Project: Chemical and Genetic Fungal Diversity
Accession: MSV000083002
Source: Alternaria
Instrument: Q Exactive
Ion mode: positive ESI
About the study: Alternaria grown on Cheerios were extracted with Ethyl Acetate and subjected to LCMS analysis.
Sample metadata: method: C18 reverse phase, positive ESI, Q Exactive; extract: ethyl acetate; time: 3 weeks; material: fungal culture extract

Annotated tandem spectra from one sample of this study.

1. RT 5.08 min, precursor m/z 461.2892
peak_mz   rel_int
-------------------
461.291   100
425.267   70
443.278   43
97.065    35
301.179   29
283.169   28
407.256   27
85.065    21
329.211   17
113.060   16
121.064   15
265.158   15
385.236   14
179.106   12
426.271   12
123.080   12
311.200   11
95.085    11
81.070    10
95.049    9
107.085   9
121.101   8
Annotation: Composition C27H41O6+; not identified further.
Fragment ions: 81.070 = C6H9+ | 85.065 = C5H9O+ | 95.049 = C6H7O+ | 95.085 = C7H11+ | 97.065 = C6H9O+ | 107.085 = C8H11+ | 113.060 = C6H9O2+ | 121.064 = C8H9O+ | 123.080 = C8H11O+ | 179.106 = C11H15O2+ | 283.169 = C19H23O2+ | 301.179 = C19H25O3+ | 311.200 = C21H27O2+ | 329.211 = C21H29O3+ | 385.236 = C24H33O4+ (C3H8O2 lost) | 407.256 = C27H35O3+ (3 H2O lost) | 425.267 = C27H37O4+ (2 H2O lost) | 443.278 = C27H39O5+ (H2O lost) | 461.291 = C27H41O6+ (precursor)

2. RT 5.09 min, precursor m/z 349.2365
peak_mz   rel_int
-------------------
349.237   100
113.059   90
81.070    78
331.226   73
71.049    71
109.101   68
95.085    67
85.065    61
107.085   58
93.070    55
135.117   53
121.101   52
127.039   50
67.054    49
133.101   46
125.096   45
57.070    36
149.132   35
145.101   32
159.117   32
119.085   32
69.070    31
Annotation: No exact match. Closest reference: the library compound, CC1CCC2(CO)C(C(=O)O)=CCCC2C1(C)CCC(CO)CCO ([M+H-2H2O]+ 319.2268), shifted by +30.0106 (+CH2O). (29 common, 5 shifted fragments) Ion formula C21H33O4+. The link is tentative.
Fragment ions: 67.054 = C5H7+ | 69.070 = C5H9+ | 71.049 = C4H7O+ | 81.070 = C6H9+ | 85.065 = C5H9O+ | 93.070 = C7H9+ | 95.085 = C7H11+ | 107.085 = C8H11+ | 109.101 = C8H13+ | 113.059 = C6H9O2+ | 119.085 = C9H11+ | 125.096 = C8H13O+ | 133.101 = C10H13+ | 135.117 = C10H15+ | 145.101 = C11H13+ | 149.132 = C11H17+ | 159.117 = C12H15+ | 331.226 = C21H31O3+ (H2O lost) | 349.237 = C21H33O4+ (precursor)

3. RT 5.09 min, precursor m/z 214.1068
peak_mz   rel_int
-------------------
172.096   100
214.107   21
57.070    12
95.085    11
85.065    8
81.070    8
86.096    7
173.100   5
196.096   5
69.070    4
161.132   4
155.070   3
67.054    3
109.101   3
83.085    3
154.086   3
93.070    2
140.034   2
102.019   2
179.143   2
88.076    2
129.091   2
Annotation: Composition C10H16NO4+; not identified further. Possibly formed in the source.
Fragment ions: 57.070 = C4H9+ | 69.070 = C5H9+ | 81.070 = C6H9+ | 85.065 = C5H9O+ | 86.096 = C5H12N+ | 95.085 = C7H11+ | 172.096 = C8H14NO3+ (C2H2O lost) | 196.096 = C10H14NO3+ (H2O lost) | 214.107 = C10H16NO4+ (precursor)

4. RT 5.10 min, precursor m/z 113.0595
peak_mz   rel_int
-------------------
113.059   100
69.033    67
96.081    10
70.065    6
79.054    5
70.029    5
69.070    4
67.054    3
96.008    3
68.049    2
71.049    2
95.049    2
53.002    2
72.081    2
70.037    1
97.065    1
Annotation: Composition C6H9O2+; not identified further.
Possible structures for C6H10O3 [M+H-H2O]+ (probability): (Hydroxyethyl)methacrylate, C=C(C)C(=O)OCCO (0.39) | not listed (0.61)
Fragment ions: 67.054 = C5H7+ (CH2O2 lost) | 69.033 = C4H5O+ (C2H4O lost) | 69.070 = C5H9+ (CO2 lost) | 113.059 = C6H9O2+ (precursor)

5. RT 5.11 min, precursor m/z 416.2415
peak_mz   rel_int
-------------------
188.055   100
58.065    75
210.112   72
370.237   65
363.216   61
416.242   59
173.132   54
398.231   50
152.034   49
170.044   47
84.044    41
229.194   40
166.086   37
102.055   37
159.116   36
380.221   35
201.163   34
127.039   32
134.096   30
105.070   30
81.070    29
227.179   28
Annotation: Ion C24H34NO5+, likely [M+H]+ of C24H33NO5; structure open.
Fragment ions: 58.065 = C3H8N+ | 81.070 = C6H9+ | 84.044 = C4H6NO+ | 102.055 = C4H8NO2+ | 105.070 = C8H9+ | 127.039 = C6H7O3+ | 134.096 = C9H12N+ | 152.034 = C7H6NO3+ | 159.116 = C12H15+ | 166.086 = C9H12NO2+ | 170.044 = C7H8NO4+ | 173.132 = C13H17+ | 188.055 = C7H10NO5+ | 201.163 = C15H21+ | 210.112 = C11H16NO3+ | 227.179 = C17H23+ | 229.194 = C17H25+ | 363.216 = C21H31O5+ (C3H3N lost) | 370.237 = C23H32NO3+ (CH2O2 lost) | 380.221 = C24H30NO3+ (2 H2O lost) | 398.231 = C24H32NO4+ (H2O lost) | 416.242 = C24H34NO5+ (precursor)

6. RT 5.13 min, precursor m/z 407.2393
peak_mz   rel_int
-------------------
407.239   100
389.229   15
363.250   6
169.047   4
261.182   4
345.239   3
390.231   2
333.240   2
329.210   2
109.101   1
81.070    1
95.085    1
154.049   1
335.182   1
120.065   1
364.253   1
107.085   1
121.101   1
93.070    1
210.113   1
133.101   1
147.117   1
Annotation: Ion C21H36NaO6+, likely [M+Na]+ of C21H36O6; structure open.
Fragment ions: 81.070 = C6H9+ | 93.070 = C7H9+ | 95.085 = C7H11+ | 107.085 = C8H11+ | 109.101 = C8H13+ | 133.101 = C10H13+ | 169.047 = C6H10NaO4+ | 261.182 = C15H26NaO2+ | 329.210 = C21H29O3+ (H7NaO3 lost) | 333.240 = C19H34NaO3+ (C2H2O3 lost) | 335.182 = C17H28NaO5+ (C4H8O lost) | 345.239 = C20H34NaO3+ (CH2O3 lost) | 363.250 = C20H36NaO4+ (CO2 lost) | 389.229 = C21H34NaO5+ (H2O lost) | 407.239 = C21H36NaO6+ (precursor)

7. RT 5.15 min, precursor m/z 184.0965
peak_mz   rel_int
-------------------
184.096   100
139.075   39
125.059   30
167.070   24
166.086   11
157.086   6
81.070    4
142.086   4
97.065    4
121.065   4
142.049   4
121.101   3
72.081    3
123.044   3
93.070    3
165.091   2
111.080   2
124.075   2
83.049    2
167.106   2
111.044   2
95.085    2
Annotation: Ion C9H14NO3+, likely [M+H]+ of C9H13NO3; structure open.
Possible structures for C9H13NO3 [M+H]+ (probability): 3-Aipta, CC(=O)C1=C(O)C(C(C)C)NC1=O (0.15) | not listed (0.85)
Fragment ions: 72.081 = C4H10N+ | 81.070 = C6H9+ | 83.049 = C5H7O+ | 93.070 = C7H9+ (C2H5NO3 lost) | 95.085 = C7H11+ (C2H3NO3 lost) | 97.065 = C6H9O+ (C3H5NO2 lost) | 111.044 = C6H7O2+ (C3H7NO lost) | 111.080 = C7H11O+ (C2H3NO2 lost) | 121.065 = C8H9O+ (CH5NO2 lost) | 123.044 = C7H7O2+ (C2H7NO lost) | 124.075 = C7H10NO+ (C2H4O2 lost) | 125.059 = C7H9O2+ (C2H5NO lost) | 139.075 = C8H11O2+ (CH3NO lost) | 142.049 = C6H8NO3+ (C3H6 lost) | 142.086 = C7H12NO2+ (C2H2O lost) | 157.086 = C8H13O3+ (HCN lost) | 166.086 = C9H12NO2+ (H2O lost) | 167.070 = C9H11O3+ (NH3 lost) | 184.096 = C9H14NO3+ (precursor)

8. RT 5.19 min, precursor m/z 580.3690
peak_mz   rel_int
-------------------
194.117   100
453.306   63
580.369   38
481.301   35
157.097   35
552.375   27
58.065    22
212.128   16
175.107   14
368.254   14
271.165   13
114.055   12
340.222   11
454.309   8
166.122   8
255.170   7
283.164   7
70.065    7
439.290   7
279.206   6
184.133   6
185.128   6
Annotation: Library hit: 3-L-Valinedestruxin B; C29H49N5O7; [M+H]+; CCC(C)C1NC(=O)C2CCCN2C(=O)C(CC(C)C)OC(=O)CCNC(=O)C(C)N(C)C(=O)C(C(C)C)NC1=O. Stereochemistry is not determined.
Fragment ions: 58.065 = C3H8N+ | 70.065 = C4H8N+ | 114.055 = C5H8NO2+ | 157.097 = C7H13N2O2+ | 175.107 = C7H15N2O3+ | 185.128 = C9H17N2O2+ | 194.117 = C11H16NO2+ | 212.128 = C11H18NO3+ | 255.170 = C13H23N2O3+ | 271.165 = C13H23N2O4+ | 279.206 = C16H27N2O2+ | 283.164 = C14H23N2O4+ | 340.222 = C17H30N3O4+ | 368.254 = C19H34N3O4+ | 453.306 = C23H41N4O5+ | 481.301 = C24H41N4O6+ (C5H9NO lost) | 552.375 = C28H50N5O6+ (CO lost) | 580.369 = C29H50N5O7+ (precursor)

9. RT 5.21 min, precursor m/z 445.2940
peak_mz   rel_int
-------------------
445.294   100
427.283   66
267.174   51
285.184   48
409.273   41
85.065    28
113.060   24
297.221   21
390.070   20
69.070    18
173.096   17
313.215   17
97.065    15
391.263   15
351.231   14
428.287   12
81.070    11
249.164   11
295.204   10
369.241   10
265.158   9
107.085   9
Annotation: Composition C27H41O5+; not identified further.
Fragment ions: 69.070 = C5H9+ | 81.070 = C6H9+ | 85.065 = C5H9O+ | 97.065 = C6H9O+ | 107.085 = C8H11+ | 113.060 = C6H9O2+ | 173.096 = C12H13O+ | 267.174 = C19H23O+ | 285.184 = C19H25O2+ | 295.204 = C21H27O+ | 297.221 = C21H29O+ | 313.215 = C21H29O2+ | 351.231 = C24H31O2+ (C3H10O3 lost) | 369.241 = C24H33O3+ (C3H8O2 lost) | 391.263 = C27H35O2+ (3 H2O lost) | 409.273 = C27H37O3+ (2 H2O lost) | 427.283 = C27H39O4+ (H2O lost) | 445.294 = C27H41O5+ (precursor)

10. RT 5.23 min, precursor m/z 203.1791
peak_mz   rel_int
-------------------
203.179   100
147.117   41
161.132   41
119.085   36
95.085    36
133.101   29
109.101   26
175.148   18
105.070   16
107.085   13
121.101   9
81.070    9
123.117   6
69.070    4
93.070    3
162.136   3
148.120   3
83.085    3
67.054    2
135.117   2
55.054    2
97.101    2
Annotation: Composition C15H23+; not identified further.
Fragment ions: 55.054 = C4H7+ | 67.054 = C5H7+ | 69.070 = C5H9+ | 81.070 = C6H9+ | 83.085 = C6H11+ | 93.070 = C7H9+ | 95.085 = C7H11+ | 97.101 = C7H13+ | 105.070 = C8H9+ (C7H14 lost) | 107.085 = C8H11+ (C7H12 lost) | 109.101 = C8H13+ (C7H10 lost) | 119.085 = C9H11+ (C6H12 lost) | 123.117 = C9H15+ (C6H8 lost) | 133.101 = C10H13+ (C5H10 lost) | 135.117 = C10H15+ (C5H8 lost) | 147.117 = C11H15+ (C4H8 lost) | 161.132 = C12H17+ (C3H6 lost) | 175.148 = C13H19+ (C2H4 lost) | 203.179 = C15H23+ (precursor)

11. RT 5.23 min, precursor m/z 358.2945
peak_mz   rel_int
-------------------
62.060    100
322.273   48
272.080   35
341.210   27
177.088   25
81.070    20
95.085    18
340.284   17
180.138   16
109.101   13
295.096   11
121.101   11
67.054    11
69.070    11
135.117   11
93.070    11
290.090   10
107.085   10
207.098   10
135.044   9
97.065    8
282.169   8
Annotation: Composition C20H40NO4+; not identified further.
Fragment ions: 62.060 = C2H8NO+ | 67.054 = C5H7+ | 69.070 = C5H9+ | 81.070 = C6H9+ | 93.070 = C7H9+ | 95.085 = C7H11+ | 97.065 = C6H9O+ | 107.085 = C8H11+ | 109.101 = C8H13+ | 135.044 = C8H7O2+ | 135.117 = C10H15+ | 180.138 = C11H18NO+ | 322.273 = C20H36NO2+ (2 H2O lost) | 340.284 = C20H38NO3+ (H2O lost)

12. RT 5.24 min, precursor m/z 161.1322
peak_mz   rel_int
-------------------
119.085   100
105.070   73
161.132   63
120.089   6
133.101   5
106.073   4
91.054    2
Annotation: Composition C12H17+; not identified further.
Possible structures (probability): 1-[4-(2-methylpropyl)phenyl]ethan-1-ol, CC(C)Cc1ccc(C(C)O)cc1 as [M+H-H2O]+ (0.20) | 1-ethenyl-4-(2-methylpropyl)benzene, C=Cc1ccc(CC(C)C)cc1 as [M+H]+ (0.03) | not listed (0.77)
Fragment ions: 105.070 = C8H9+ (C4H8 lost) | 119.085 = C9H11+ (C3H6 lost) | 133.101 = C10H13+ (C2H4 lost) | 161.132 = C12H17+ (precursor)

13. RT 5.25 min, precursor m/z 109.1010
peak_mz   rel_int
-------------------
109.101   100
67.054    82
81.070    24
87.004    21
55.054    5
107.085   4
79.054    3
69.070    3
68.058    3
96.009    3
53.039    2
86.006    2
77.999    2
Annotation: Composition C8H13+; not identified further.
Fragment ions: 55.054 = C4H7+ (C4H6 lost) | 67.054 = C5H7+ (C3H6 lost) | 81.070 = C6H9+ (C2H4 lost) | 109.101 = C8H13+ (precursor)

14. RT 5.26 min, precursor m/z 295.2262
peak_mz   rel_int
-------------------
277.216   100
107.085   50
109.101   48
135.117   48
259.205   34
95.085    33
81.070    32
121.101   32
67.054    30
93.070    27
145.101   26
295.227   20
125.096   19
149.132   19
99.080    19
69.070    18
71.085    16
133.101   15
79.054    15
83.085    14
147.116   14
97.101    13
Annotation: Composition C18H31O3+; not identified further.
Fragment ions: 67.054 = C5H7+ | 69.070 = C5H9+ | 71.085 = C5H11+ | 79.054 = C6H7+ | 81.070 = C6H9+ | 83.085 = C6H11+ | 93.070 = C7H9+ | 95.085 = C7H11+ | 97.101 = C7H13+ | 99.080 = C6H11O+ | 107.085 = C8H11+ | 109.101 = C8H13+ | 125.096 = C8H13O+ | 133.101 = C10H13+ | 135.117 = C10H15+ | 145.101 = C11H13+ | 147.116 = C11H15+ | 149.132 = C11H17+ | 259.205 = C18H27O+ (2 H2O lost) | 277.216 = C18H29O2+ (H2O lost) | 295.227 = C18H31O3+ (precursor)

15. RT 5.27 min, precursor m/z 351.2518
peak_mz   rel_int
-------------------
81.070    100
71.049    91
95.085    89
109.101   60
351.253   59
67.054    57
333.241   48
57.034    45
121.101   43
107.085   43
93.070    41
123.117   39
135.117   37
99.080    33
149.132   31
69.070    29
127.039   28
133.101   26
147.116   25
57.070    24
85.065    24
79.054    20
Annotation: Composition C21H35O4+; not identified further.
Fragment ions: 57.034 = C3H5O+ | 57.070 = C4H9+ | 67.054 = C5H7+ | 69.070 = C5H9+ | 71.049 = C4H7O+ | 79.054 = C6H7+ | 81.070 = C6H9+ | 85.065 = C5H9O+ | 93.070 = C7H9+ | 95.085 = C7H11+ | 99.080 = C6H11O+ | 107.085 = C8H11+ | 109.101 = C8H13+ | 123.117 = C9H15+ | 127.039 = C6H7O3+ | 133.101 = C10H13+ | 135.117 = C10H15+ | 147.116 = C11H15+ | 149.132 = C11H17+ | 333.241 = C21H33O3+ (H2O lost) | 351.253 = C21H35O4+ (precursor)

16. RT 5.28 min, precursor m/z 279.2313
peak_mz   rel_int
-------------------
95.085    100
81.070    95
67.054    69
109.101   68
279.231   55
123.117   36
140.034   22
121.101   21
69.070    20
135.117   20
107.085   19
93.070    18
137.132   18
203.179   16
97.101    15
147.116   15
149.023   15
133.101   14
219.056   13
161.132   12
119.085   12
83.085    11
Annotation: Composition C18H31O2+; not identified further.
Fragment ions: 67.054 = C5H7+ | 69.070 = C5H9+ | 81.070 = C6H9+ | 83.085 = C6H11+ | 93.070 = C7H9+ | 95.085 = C7H11+ | 97.101 = C7H13+ | 107.085 = C8H11+ | 109.101 = C8H13+ | 119.085 = C9H11+ | 123.117 = C9H15+ | 133.101 = C10H13+ | 135.117 = C10H15+ | 137.132 = C10H17+ | 147.116 = C11H15+ | 161.132 = C12H17+ | 203.179 = C15H23+ (C3H8O2 lost) | 279.231 = C18H31O2+ (precursor)

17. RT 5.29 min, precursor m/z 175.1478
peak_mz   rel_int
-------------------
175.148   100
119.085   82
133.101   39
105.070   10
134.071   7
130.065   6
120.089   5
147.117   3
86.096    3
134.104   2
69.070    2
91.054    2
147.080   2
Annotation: Composition C13H19+; not identified further.
Possible structures for C13H20O [M+H-H2O]+ (probability): 2,5,5-trimethyl-1,3,6,7-tetrahydronaphthalen-2-ol, CC1(O)CC=C2C(=CCCC2(C)C)C1 (0.12) | CC1=CC2=CC(O)CC(C)(C)C2CC1 (in silico) (0.03) | not listed (0.85)
Fragment ions: 105.070 = C8H9+ (C5H10 lost) | 119.085 = C9H11+ (C4H8 lost) | 133.101 = C10H13+ (C3H6 lost) | 147.117 = C11H15+ (C2H4 lost) | 175.148 = C13H19+ (precursor)

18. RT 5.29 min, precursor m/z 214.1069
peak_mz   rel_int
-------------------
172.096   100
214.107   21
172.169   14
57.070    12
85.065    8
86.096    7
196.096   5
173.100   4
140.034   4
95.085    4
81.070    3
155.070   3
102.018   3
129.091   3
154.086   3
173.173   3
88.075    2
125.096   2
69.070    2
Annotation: Composition C10H16NO4+; not identified further.
Fragment ions: 57.070 = C4H9+ | 85.065 = C5H9O+ | 86.096 = C5H12N+ | 172.096 = C8H14NO3+ (C2H2O lost) | 196.096 = C10H14NO3+ (H2O lost) | 214.107 = C10H16NO4+ (precursor)

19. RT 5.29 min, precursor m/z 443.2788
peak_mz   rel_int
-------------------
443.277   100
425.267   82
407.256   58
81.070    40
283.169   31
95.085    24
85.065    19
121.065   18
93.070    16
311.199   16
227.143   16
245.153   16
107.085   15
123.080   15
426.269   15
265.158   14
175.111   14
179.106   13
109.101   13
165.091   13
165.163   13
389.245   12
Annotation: Composition C27H39O5+; not identified further.
Fragment ions: 81.070 = C6H9+ | 85.065 = C5H9O+ | 93.070 = C7H9+ | 95.085 = C7H11+ | 107.085 = C8H11+ | 109.101 = C8H13+ | 121.065 = C8H9O+ | 123.080 = C8H11O+ | 165.091 = C10H13O2+ | 165.163 = C12H21+ | 175.111 = C12H15O+ | 179.106 = C11H15O2+ | 227.143 = C16H19O+ | 245.153 = C16H21O2+ | 265.158 = C19H21O+ | 283.169 = C19H23O2+ | 311.199 = C21H27O2+ | 389.245 = C27H33O2+ (3 H2O lost) | 407.256 = C27H35O3+ (2 H2O lost) | 425.267 = C27H37O4+ (H2O lost) | 443.277 = C27H39O5+ (precursor)

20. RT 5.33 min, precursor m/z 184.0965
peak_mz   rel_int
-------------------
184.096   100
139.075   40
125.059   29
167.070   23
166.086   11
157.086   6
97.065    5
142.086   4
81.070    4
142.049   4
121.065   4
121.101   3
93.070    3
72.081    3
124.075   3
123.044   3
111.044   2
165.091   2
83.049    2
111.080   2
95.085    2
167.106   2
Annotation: Ion C9H14NO3+, likely [M+H]+ of C9H13NO3; structure open.
Possible structures for C9H13NO3 [M+H]+ (probability): 3-Aipta, CC(=O)C1=C(O)C(C(C)C)NC1=O (0.15) | not listed (0.85)
Fragment ions: 72.081 = C4H10N+ | 81.070 = C6H9+ | 83.049 = C5H7O+ | 93.070 = C7H9+ (C2H5NO3 lost) | 95.085 = C7H11+ (C2H3NO3 lost) | 97.065 = C6H9O+ (C3H5NO2 lost) | 111.044 = C6H7O2+ (C3H7NO lost) | 111.080 = C7H11O+ (C2H3NO2 lost) | 121.065 = C8H9O+ (CH5NO2 lost) | 123.044 = C7H7O2+ (C2H7NO lost) | 124.075 = C7H10NO+ (C2H4O2 lost) | 125.059 = C7H9O2+ (C2H5NO lost) | 139.075 = C8H11O2+ (CH3NO lost) | 142.049 = C6H8NO3+ (C3H6 lost) | 142.086 = C7H12NO2+ (C2H2O lost) | 157.086 = C8H13O3+ (HCN lost) | 166.086 = C9H12NO2+ (H2O lost) | 167.070 = C9H11O3+ (NH3 lost) | 184.096 = C9H14NO3+ (precursor)

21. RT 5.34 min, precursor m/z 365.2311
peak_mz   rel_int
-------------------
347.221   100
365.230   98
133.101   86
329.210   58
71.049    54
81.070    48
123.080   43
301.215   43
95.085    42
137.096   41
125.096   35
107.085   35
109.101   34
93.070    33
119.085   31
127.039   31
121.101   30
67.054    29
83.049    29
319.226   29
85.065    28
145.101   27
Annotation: Composition C21H33O5+; not identified further.
Fragment ions: 67.054 = C5H7+ | 71.049 = C4H7O+ | 81.070 = C6H9+ | 83.049 = C5H7O+ | 85.065 = C5H9O+ | 93.070 = C7H9+ | 95.085 = C7H11+ | 107.085 = C8H11+ | 109.101 = C8H13+ | 119.085 = C9H11+ | 123.080 = C8H11O+ | 125.096 = C8H13O+ | 127.039 = C6H7O3+ | 133.101 = C10H13+ | 137.096 = C9H13O+ | 145.101 = C11H13+ | 301.215 = C20H29O2+ (CH2O2 + H2O lost) | 319.226 = C20H31O3+ (CH2O2 lost) | 329.210 = C21H29O3+ (2 H2O lost) | 347.221 = C21H31O4+ (H2O lost) | 365.230 = C21H33O5+ (precursor)

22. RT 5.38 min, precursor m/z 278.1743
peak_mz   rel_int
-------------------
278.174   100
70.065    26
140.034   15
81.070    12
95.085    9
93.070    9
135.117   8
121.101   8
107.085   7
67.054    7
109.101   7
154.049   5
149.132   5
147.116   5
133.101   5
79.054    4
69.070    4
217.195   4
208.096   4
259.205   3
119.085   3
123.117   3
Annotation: Ion C16H24NO3+, likely [M+H]+ of C16H23NO3; structure open.
Possible structures for C16H23NO3 [M+H]+ (probability): Cordypyridone B, C=CC1(C)CC(C)CC(C)C1c1c(O)ccn(O)c1=O (0.17) | CC1CC(C)C2c3c(ccn(O)c3=O)OC(C)C2(C)C1 (0.08) | Asperpyridone A, COn1ccc2c(c1=O)C1C(C)CC(C)CC1C(C)O2 (0.04) | Hypocrellutin A, CC1CC(C)C2c3c(ccn(O)c3=O)OC(C)(C1)C2C (0.04) | Methyl pyridoxatin, C=CC1CC(C)CC(C)C1c1c(O)ccn(OC)c1=O (0.03) | not listed (0.64)
Fragment ions: 67.054 = C5H7+ | 69.070 = C5H9+ | 70.065 = C4H8N+ | 79.054 = C6H7+ | 81.070 = C6H9+ | 93.070 = C7H9+ | 95.085 = C7H11+ | 107.085 = C8H11+ | 109.101 = C8H13+ | 119.085 = C9H11+ | 123.117 = C9H15+ | 133.101 = C10H13+ | 135.117 = C10H15+ | 140.034 = C6H6NO3+ | 147.116 = C11H15+ | 149.132 = C11H17+ | 154.049 = C7H8NO3+ | 208.096 = C11H14NO3+ (C5H10 lost) | 278.174 = C16H24NO3+ (precursor)

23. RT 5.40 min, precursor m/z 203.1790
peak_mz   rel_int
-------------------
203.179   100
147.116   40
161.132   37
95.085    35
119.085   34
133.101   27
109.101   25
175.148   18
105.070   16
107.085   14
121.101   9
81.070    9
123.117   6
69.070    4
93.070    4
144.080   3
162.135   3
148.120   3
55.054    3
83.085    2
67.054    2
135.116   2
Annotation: Composition C15H23+; not identified further.
Fragment ions: 55.054 = C4H7+ | 67.054 = C5H7+ | 69.070 = C5H9+ | 81.070 = C6H9+ | 83.085 = C6H11+ | 93.070 = C7H9+ | 95.085 = C7H11+ | 105.070 = C8H9+ (C7H14 lost) | 107.085 = C8H11+ (C7H12 lost) | 109.101 = C8H13+ (C7H10 lost) | 119.085 = C9H11+ (C6H12 lost) | 123.117 = C9H15+ (C6H8 lost) | 133.101 = C10H13+ (C5H10 lost) | 135.116 = C10H15+ (C5H8 lost) | 147.116 = C11H15+ (C4H8 lost) | 161.132 = C12H17+ (C3H6 lost) | 175.148 = C13H19+ (C2H4 lost) | 203.179 = C15H23+ (precursor)

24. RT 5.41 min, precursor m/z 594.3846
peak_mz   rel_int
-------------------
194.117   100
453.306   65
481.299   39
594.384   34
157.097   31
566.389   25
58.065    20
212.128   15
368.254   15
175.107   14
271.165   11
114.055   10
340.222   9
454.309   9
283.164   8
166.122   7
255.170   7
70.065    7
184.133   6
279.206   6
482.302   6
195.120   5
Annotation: Ion C30H52N5O7+, likely [M+H]+ of C30H51N5O7; structure open. Class: Peptidomimetics.
Possible structures for C30H51N5O7 [M+H]+ (probability): Destruxin B, CCC(C)C1N=C(O)C2CCCN2C(=O)C(CC(C)C)OC(=O)CCN=C(O)C(C)N(C)C(=O)C(C(C)C)N(C)C1=O (0.11) | Bursaphelocide-B, CCC(C)C1N=C(O)C2CCCN2C(=O)C(C(C)CC)OC(=O)CCN=C(O)C(C)N(C)C(=O)C(C(C)C)N(C)C1=O (0.04) | not listed (0.85)
Fragment ions: 58.065 = C3H8N+ | 70.065 = C4H8N+ | 114.055 = C5H8NO2+ | 157.097 = C7H13N2O2+ | 166.122 = C10H16NO+ | 175.107 = C7H15N2O3+ | 184.133 = C10H18NO2+ | 194.117 = C11H16NO2+ | 212.128 = C11H18NO3+ | 255.170 = C13H23N2O3+ | 271.165 = C13H23N2O4+ | 279.206 = C16H27N2O2+ | 283.164 = C14H23N2O4+ | 340.222 = C17H30N3O4+ | 368.254 = C19H34N3O4+ | 453.306 = C23H41N4O5+ | 566.389 = C29H52N5O6+ (CO lost) | 594.384 = C30H52N5O7+ (precursor)

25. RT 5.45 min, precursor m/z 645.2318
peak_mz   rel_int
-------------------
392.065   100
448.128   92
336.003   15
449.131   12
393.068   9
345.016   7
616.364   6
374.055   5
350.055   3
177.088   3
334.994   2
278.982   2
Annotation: Unassigned.
